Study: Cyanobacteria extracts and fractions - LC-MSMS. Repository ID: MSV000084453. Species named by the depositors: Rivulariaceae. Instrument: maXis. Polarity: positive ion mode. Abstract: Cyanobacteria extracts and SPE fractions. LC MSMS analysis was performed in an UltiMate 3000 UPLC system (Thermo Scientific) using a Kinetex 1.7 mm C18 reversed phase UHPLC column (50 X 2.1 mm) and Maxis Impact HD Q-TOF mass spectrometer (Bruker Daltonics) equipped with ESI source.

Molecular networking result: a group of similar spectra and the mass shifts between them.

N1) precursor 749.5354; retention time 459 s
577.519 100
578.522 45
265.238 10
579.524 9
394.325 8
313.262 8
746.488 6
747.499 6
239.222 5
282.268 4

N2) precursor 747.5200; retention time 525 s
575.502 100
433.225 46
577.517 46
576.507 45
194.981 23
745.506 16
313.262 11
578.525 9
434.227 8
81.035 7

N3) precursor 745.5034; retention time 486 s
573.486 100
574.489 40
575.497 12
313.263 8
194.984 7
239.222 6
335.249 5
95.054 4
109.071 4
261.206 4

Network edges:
N1 = N3 +H4 (4.032)
N2 = N3 +H2 (2.017)

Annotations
N1: Ion C40H78O10P+, likely [M+H]+ of C40H77O10P; structure open. Estimated probability 0.96.
N3: Best ion formula, uncertain: C40H74O10P+.
N2: Ion C40H76O10P+, likely [M+H]+ of C40H75O10P; structure open.
